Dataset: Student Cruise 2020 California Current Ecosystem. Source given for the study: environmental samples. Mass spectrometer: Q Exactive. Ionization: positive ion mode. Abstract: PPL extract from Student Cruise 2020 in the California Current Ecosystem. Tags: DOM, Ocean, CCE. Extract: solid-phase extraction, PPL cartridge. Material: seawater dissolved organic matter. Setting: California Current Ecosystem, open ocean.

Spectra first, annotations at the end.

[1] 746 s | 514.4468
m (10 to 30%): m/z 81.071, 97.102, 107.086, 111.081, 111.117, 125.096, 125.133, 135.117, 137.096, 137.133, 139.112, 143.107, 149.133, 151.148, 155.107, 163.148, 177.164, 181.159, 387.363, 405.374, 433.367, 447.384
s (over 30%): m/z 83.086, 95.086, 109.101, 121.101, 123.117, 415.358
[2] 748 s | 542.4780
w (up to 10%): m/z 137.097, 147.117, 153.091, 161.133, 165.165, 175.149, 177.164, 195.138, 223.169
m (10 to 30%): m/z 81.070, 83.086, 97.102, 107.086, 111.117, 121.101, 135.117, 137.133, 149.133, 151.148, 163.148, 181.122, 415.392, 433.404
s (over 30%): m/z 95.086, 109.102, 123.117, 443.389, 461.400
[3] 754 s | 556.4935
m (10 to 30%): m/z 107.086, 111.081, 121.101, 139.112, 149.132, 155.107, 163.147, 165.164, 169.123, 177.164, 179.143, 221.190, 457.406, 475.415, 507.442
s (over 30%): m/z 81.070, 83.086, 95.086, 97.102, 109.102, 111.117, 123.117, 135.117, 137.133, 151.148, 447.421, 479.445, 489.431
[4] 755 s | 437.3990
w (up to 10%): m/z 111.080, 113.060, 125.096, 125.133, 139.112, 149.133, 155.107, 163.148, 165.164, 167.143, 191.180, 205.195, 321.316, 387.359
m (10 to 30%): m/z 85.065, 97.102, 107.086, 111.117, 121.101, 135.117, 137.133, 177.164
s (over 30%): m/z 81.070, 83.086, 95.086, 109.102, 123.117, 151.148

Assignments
1 (514.4468): Likely formula C30H56O5 ([M+NH4]+, ion C30H60NO5+). Estimated probability 0.96.
Fragment ions: 81.071 C6H9+ | 83.086 C6H11+ | 95.086 C7H11+ | 97.102 C7H13+ | 107.086 C8H11+ | 109.101 C8H13+ | 111.081 C7H11O+ | 111.117 C8H15+ | 123.117 C9H15+ | 125.096 C8H13O+ | 125.133 C9H17+ | 135.117 C10H15+ | 137.133 C10H17+ | 139.112 C9H15O+ | 143.107 C8H15O2+ | 149.133 C11H17+ | 151.148 C11H19+ | 155.107 C9H15O2+ | 163.148 C12H19+ | 177.164 C13H21+ | 181.159 C12H21O+ | 387.363 C27H47O+ | 405.374 C27H49O2+ | 415.358 C28H47O2+ | 433.367 C28H49O3+ | 447.384 C29H51O3+
2 (542.4780): Likely formula C32H60O5 ([M+NH4]+, ion C32H64NO5+).
Fragment ions: 81.070 C6H9+ | 83.086 C6H11+ | 95.086 C7H11+ | 97.102 C7H13+ | 107.086 C8H11+ | 109.102 C8H13+ | 111.117 C8H15+ | 123.117 C9H15+ | 135.117 C10H15+ | 137.133 C10H17+ | 147.117 C11H15+ | 149.133 C11H17+ | 151.148 C11H19+ | 153.091 C9H13O2+ | 161.133 C12H17+ | 163.148 C12H19+ | 165.165 C12H21+ | 175.149 C13H19+ | 177.164 C13H21+ | 181.122 C11H17O2+ | 195.138 C12H19O2+ | 223.169 C14H23O2+ | 433.404 C29H53O2+ | 443.389 C30H51O2+ | 461.400 C30H53O3+
3 (556.4935): Likely formula C33H62O5 ([M+NH4]+, ion C33H66NO5+).
Fragment ions: 81.070 C6H9+ | 83.086 C6H11+ | 95.086 C7H11+ | 97.102 C7H13+ | 107.086 C8H11+ | 109.102 C8H13+ | 111.081 C7H11O+ | 111.117 C8H15+ | 123.117 C9H15+ | 135.117 C10H15+ | 137.133 C10H17+ | 139.112 C9H15O+ | 149.132 C11H17+ | 151.148 C11H19+ | 155.107 C9H15O2+ | 163.147 C12H19+ | 165.164 C12H21+ | 169.123 C10H17O2+ | 177.164 C13H21+ | 179.143 C12H19O+ | 221.190 C15H25O+ | 447.421 C30H55O2+ | 475.415 C31H55O3+ | 479.445 C31H59O3+ | 489.431 C32H57O3+ | 507.442 C32H59O4+
4 (437.3990): Composition C28H53O3+; not identified further. Estimated probability 0.98.
Fragment ions: 81.070 C6H9+ | 83.086 C6H11+ | 85.065 C5H9O+ | 95.086 C7H11+ | 97.102 C7H13+ | 107.086 C8H11+ | 109.102 C8H13+ | 111.080 C7H11O+ | 111.117 C8H15+ | 113.060 C6H9O2+ | 123.117 C9H15+ | 125.096 C8H13O+ | 125.133 C9H17+ | 135.117 C10H15+ | 137.133 C10H17+ | 139.112 C9H15O+ | 149.133 C11H17+ | 151.148 C11H19+ | 155.107 C9H15O2+ | 163.148 C12H19+ | 165.164 C12H21+ | 167.143 C11H19O+ | 177.164 C13H21+ | 191.180 C14H23+ | 205.195 C15H25+ | 321.316 C22H41O+
